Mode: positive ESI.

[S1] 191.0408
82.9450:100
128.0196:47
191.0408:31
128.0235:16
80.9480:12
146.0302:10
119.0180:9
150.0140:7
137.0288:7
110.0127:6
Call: No annotation. Retention time: 29 s.

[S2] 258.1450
84.0809:100 [C5H10N+ loss of C6H10N2O4]
129.1025:48 [C6H13N2O+ loss of C5H7NO3]
258.1447:46 [precursor]
172.9525:28
195.9689:16
164.9302:15
130.0866:14 [C6H12NO2+ loss of C5H8N2O2]
84.0445:14 [C4H6NO+ loss of C7H14N2O3]
104.1071:13 [C5H14NO+ loss of C6H6N2O3]
241.1183:12 [C11H17N2O4+ loss of NH3]
Call: Ion formula probably C11H20N3O4+. Likely class: Carboxylic acids and derivatives. Estimated probability 0.76. Retention time: 33 s.

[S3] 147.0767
84.0445:100 [C4H6NO+ loss of CH5NO2]
130.0503:76 [C5H8NO3+ loss of NH3]
84.0809:45
130.0866:23
102.0550:21 [C4H8NO2+ loss of CH3NO]
147.0767:4 [precursor]
101.0711:4 [C4H9N2O+ loss of CH2O2]
131.0536:4
60.0448:3
106.0500:3
Call: Neutral formula C5H10N2O3 ([M+H]+); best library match Glutamine, SMILES N=C(O)CCC(N)C(=O)O. Belongs to Carboxylic acids and derivatives. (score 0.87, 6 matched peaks). Retention time: 34 s.

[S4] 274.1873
274.1874:100 [precursor]
70.0654:59 [C4H8N+]
175.1193:40 [C6H15N4O2+ loss of C5H9NO]
84.0809:37 [C5H10N+ loss of C6H14N4O3]
72.0810:34 [C4H10N+]
60.0560:15
84.0445:15 [C4H6NO+ loss of C7H18N4O2]
129.1025:12 [C6H13N2O+ loss of C5H11N3O2]
257.1605:12 [C11H21N4O3+ loss of NH3]
177.0253:9
Call: Likely formula C11H23N5O3 ([M+H]+, ion C11H24N5O3+). Likely class: Carboxylic acids and derivatives. Estimated probability 0.95. Retention time: 35 s.
Candidates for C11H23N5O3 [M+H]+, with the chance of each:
Arg-Val, CC(C)C(NC(=O)C(N)CCCNC(=N)N)C(=O)O (0.06)
Valylarginine, CC(C)C(N)C(=O)NC(CCCNC(=N)N)C(=O)O (0.04)
none of these (0.90)

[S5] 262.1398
129.1025:100 [C6H13N2O+ loss of C4H7NO4]
72.0810:28 [C4H10N+ loss of C6H10N2O5]
157.0972:23 [C7H13N2O2+ loss of C3H7NO3]
130.1059:7
86.0965:6 [C5H12N+ loss of C5H8N2O5]
106.0500:5 [C3H8NO3+ loss of C7H12N2O2]
244.1292:2
158.1004:2
70.0654:2
84.0809:2
Call: Likely formula C10H19N3O5 ([M+H]+, ion C10H20N3O5+). Estimated probability 0.95. Retention time: 36 s.

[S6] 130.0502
84.0445:100 [C4H6NO+ loss of CH2O2]
86.0965:48
130.0503:23 [precursor]
85.0479:4
69.0702:4
70.0654:1
Call: Composition C5H8NO3+; not identified further. Possibly formed in the source. Estimated probability 0.97. Retention time: 39 s.

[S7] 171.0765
130.0502:100 [C5H8NO3+ loss of C2H3N]
84.0445:60 [C4H6NO+ loss of C3H5NO2]
86.0965:18
131.0535:6
132.1022:6
85.0478:3
69.0702:3
84.0809:3
153.0741:1
129.1025:1
Call: Composition C7H11N2O3+; not identified further. Estimated probability 1.00. Retention time: 39 s.

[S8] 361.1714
86.0965:100 [C5H12N+]
132.1023:99 [C6H14NO2+]
72.0811:66 [C4H10N+]
214.1190:17 [C9H16N3O3+ loss of C5H9NO4]
129.1026:15 [C6H13N2O+]
262.1034:11 [C9H16N3O6+ loss of C5H9NO]
169.0973:8 [C8H13N2O2+ loss of C6H12N2O5]
148.0607:7 [C5H10NO4+]
245.0768:7 [C9H13N2O6+ loss of C5H12N2O]
228.0504:7 [C9H10NO6+ loss of C5H15N3O]
Call: Likely formula C14H24N4O7 ([M+H]+, ion C14H25N4O7+). Estimated probability 0.96. Retention time: 40 s.
Candidates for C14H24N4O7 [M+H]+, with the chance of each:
Val-Asn-Glu, CC(C)C(N)C(=O)NC(CC(N)=O)C(=O)NC(CCC(=O)O)C(=O)O (0.20)
none of these (0.80)

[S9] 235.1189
235.1190:100 [precursor]
110.0715:21 [C5H8N3+ loss of C6H7NO2]
70.0654:12 [C4H8N+ loss of C7H7N3O2]
162.1026:6 [C9H12N3+ loss of C2H3NO2]
166.0613:5 [C7H8N3O2+ loss of C4H7N]
207.1244:4 [C10H15N4O+ loss of CO]
129.1026:3
146.0603:2
82.0527:2
217.1086:2 [C11H13N4O+ loss of H2O]
Call: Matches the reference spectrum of Cyclo(his-pro). Formula C11H14N4O2, ion [M+H]+, structure O=C1NC(Cc2cnc[nH]2)C(=O)N2CCCC12. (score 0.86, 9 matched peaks). Retention time: 42 s.

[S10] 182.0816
136.0762:100 [C8H10NO+ loss of CH2O2]
165.0548:51 [C9H9O3+ loss of NH3]
123.0443:32 [C7H7O2+ loss of C2H5NO]
119.0494:19 [C8H7O+ loss of CH5NO2]
147.0444:18 [C9H7O2+ loss of H2O + NH3]
137.0794:10
182.0817:6 [precursor]
166.0581:6
91.0543:5 [C7H7+ loss of C2H5NO3]
124.0477:2
Call: Level 2: Tyrosine | C9H11NO3 | [M+H]+ | NC(Cc1ccc(O)cc1)C(=O)O. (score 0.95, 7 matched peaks). Retention time: 42 s.

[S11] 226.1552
209.1288:100 [C11H17N2O2+ loss of NH3]
226.1551:73 [precursor]
125.0713:16 [C6H9N2O+ loss of C5H11NO]
210.1323:13
70.0654:8 [C4H8N+ loss of C7H12N2O2]
84.0809:8 [C5H10N+ loss of C6H10N2O2]
181.1338:5 [C10H17N2O+ loss of CH3NO]
86.0965:3
129.1026:2
153.0660:2
Call: Likely formula C11H19N3O2 ([M+H]+, ion C11H20N3O2+). Estimated probability 0.98. Retention time: 42 s.
Candidates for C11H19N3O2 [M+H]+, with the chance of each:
NCCCCC1NC(=O)C2CCCN2C1=O (0.40)
none of these (0.60)

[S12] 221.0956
150.0585:100 [C5H12NO2S+ loss of C3H5NO]
136.0762:46 [C8H10NO+ loss of H7NO2S]
165.0548:45
133.0322:24 [C5H9O2S+ loss of C3H8N2O]
182.0816:24
104.0529:23 [C4H10NS+ loss of C4H7NO3]
127.0869:16 [C6H11N2O+ loss of C2H6O2S]
175.0863:11
123.0443:11 [C7H7O2+ loss of CH10N2OS]
173.0924:8 [C7H13N2O3+ loss of CH4S]
Call: Likely formula C8H16N2O3S ([M+H]+, ion C8H17N2O3S+). Likely class: Carboxylic acids and derivatives. Estimated probability 0.99. Retention time: 44 s.
Candidates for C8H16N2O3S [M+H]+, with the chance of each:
Alanyl-methionine, CSCCC(NC(=O)C(C)N)C(=O)O (0.44)
none of these (0.56)

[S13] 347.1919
86.0965:100 [C5H12N+]
72.0811:54 [C4H10N+]
201.1240:30 [C9H17N2O3+ loss of C5H10N2O3]
229.1184:23 [C10H17N2O4+ loss of C4H10N2O2]
131.1183:18 [C6H15N2O+]
132.1023:17 [C6H14NO2+]
242.1500:16 [C11H20N3O3+ loss of C3H7NO3]
102.0550:14 [C4H8NO2+]
217.0819:12 [C8H13N2O5+ loss of C6H14N2O]
84.0445:10 [C4H6NO+]
Call: Likely formula C14H26N4O6 ([M+H]+, ion C14H27N4O6+). Estimated probability 0.95. Retention time: 44 s.
Candidates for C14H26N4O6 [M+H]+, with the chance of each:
Leu-Gln-Ser, CC(C)CC(N)C(=O)NC(CCC(N)=O)C(=O)NC(CO)C(=O)O (0.10)
Ile-Gln-Ser, CCC(C)C(N)C(=O)NC(CCC(N)=O)C(=O)NC(CO)C(=O)O (0.04)
none of these (0.86)

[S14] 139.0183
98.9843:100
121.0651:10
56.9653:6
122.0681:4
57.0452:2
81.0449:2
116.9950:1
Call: No annotation. Retention time: 45 s.

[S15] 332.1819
132.1024:100 [C6H14NO2+]
86.0965:83 [C5H12N+]
72.0811:78 [C4H10N+]
171.1494:48 [C9H19N2O+ loss of C5H7NO5]
199.1448:17 [C10H19N2O2+ loss of C4H7NO4]
159.1130:8 [C7H15N2O2+ loss of C7H11NO4]
133.1057:7
233.1135:6 [C9H17N2O5+ loss of C5H9NO]
159.0278:6
129.1026:6 [C6H13N2O+]
Call: Likely formula C14H25N3O6 ([M+H]+, ion C14H26N3O6+). Estimated probability 0.92. Retention time: 46 s.
Candidates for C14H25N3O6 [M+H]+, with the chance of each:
Val-Val-Asp, CC(C)C(N)C(=O)NC(C(=O)NC(CC(=O)O)C(=O)O)C(C)C (0.16)
none of these (0.84)

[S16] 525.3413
341.2185:100 [C16H29N4O4+ loss of C9H16N2O2]
70.0654:58 [C4H8N+]
244.1658:57 [C11H22N3O3+]
342.2220:21
147.1133:20 [C6H15N2O2+]
129.1027:16 [C6H13N2O+]
525.3415:14 [precursor]
86.0965:14 [C5H12N+]
157.1338:12 [C8H17N2O+]
226.1551:12 [C11H20N3O2+]
Call: Likely formula C25H44N6O6 ([M+H]+, ion C25H45N6O6+). Likely class: Polypeptides. Estimated probability 0.97. Retention time: 47 s.
Candidates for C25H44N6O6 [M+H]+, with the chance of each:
CCC(C)C(NC(=O)C(C)N)C(=O)N1CCCC1C(=O)N1CCCC1C(=O)NC(CCCCN)C(=O)O (in silico) (0.15)
CC(C)CC(NC(=O)C(C)N)C(=O)N1CCCC1C(=O)N1CCCC1C(=O)NC(CCCCN)C(=O)O (in silico) (0.09)
none of these (0.76)

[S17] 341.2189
70.0655:100 [C4H8N+]
341.2184:74 [precursor]
244.1657:58 [C11H22N3O3+ loss of C5H7NO]
84.0809:32 [C5H10N+]
129.1026:32 [C6H13N2O+]
147.1132:30 [C6H15N2O2+ loss of C10H14N2O2]
86.0965:27 [C5H12N+]
84.0445:19 [C4H6NO+]
226.1554:18 [C11H20N3O2+ loss of C5H9NO2]
110.0716:17 [C5H8N3+]
Call: Level 3: C16H28N4O4 | [M+H]+ | prolylprolyllysine or isomer | NCCCCC(NC(=O)C1CCCN1C(=O)C1CCCN1)C(=O)O Co-elutes with S16, which gives this ion as a fragment: possibly formed in the source. Retention time: 49 s.

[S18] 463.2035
72.0811:100 [C4H10N+]
217.0821:40 [C8H13N2O5+]
247.1290:37 [C10H19N2O5+]
148.0608:22 [C5H10NO4+]
189.0875:14 [C7H13N2O4+]
171.0766:14 [C7H11N2O3+]
316.1504:12 [C13H22N3O6+ loss of C5H9NO4]
74.0603:9 [C3H8NO+]
129.0662:9 [C5H9N2O2+]
187.1081:7 [C8H15N2O3+]
Call: Likely formula C18H30N4O10 ([M+H]+, ion C18H31N4O10+). Likely class: Polypeptides. Estimated probability 0.99. Retention time: 50 s.
Candidates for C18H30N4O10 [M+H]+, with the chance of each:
CC(C)C(NC(=O)C(CC(=O)O)NC(=O)C(N)C(C)O)C(=O)NC(CCC(=O)O)C(=O)O (in silico) (0.21)
none of these (0.79)

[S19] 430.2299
203.1034:100 [C8H15N2O4+]
70.0654:53 [C4H8N+]
86.0966:39 [C5H12N+]
204.1067:10
228.1344:9 [C10H18N3O3+]
230.1138:7 [C9H16N3O4+]
183.1134:6 [C9H15N2O2+]
211.1084:4 [C10H15N2O3+]
283.0930:3
185.0928:3
Call: Likely formula C18H31N5O7 ([M+H]+, ion C18H32N5O7+). Likely class: Polypeptides. Estimated probability 1.00. Retention time: 50 s.
Candidates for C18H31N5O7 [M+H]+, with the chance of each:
CCC(C)C(N)C(=O)NC(CC(N)=O)C(=O)N1CCCC1C(=O)NC(CO)C(=O)O (in silico) (0.14)
none of these (0.86)

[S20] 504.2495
247.1111:100 [C10H19N2O3S+]
70.0654:78 [C4H8N+]
129.1025:56 [C6H13N2O+]
84.0809:33 [C5H10N+]
150.0585:16 [C5H12NO2S+]
248.1146:16
240.1344:13 [C11H18N3O3+]
86.0965:11 [C5H12N+]
504.2492:10 [precursor]
258.1449:5 [C11H20N3O4+]
Call: Composition C21H38N5O7S+; not identified further. Likely class: Polypeptides. Estimated probability 1.00. Retention time: 52 s.

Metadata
Sample origin: Staphylococcus aureus
Acquired on: Q Exactive
Preparation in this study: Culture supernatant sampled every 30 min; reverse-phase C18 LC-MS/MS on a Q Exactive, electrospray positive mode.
Material: culture supernatant
Strain: USA300
Method: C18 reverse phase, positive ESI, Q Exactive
Medium: RPMI + 10% LB
Time: 60 min
Title: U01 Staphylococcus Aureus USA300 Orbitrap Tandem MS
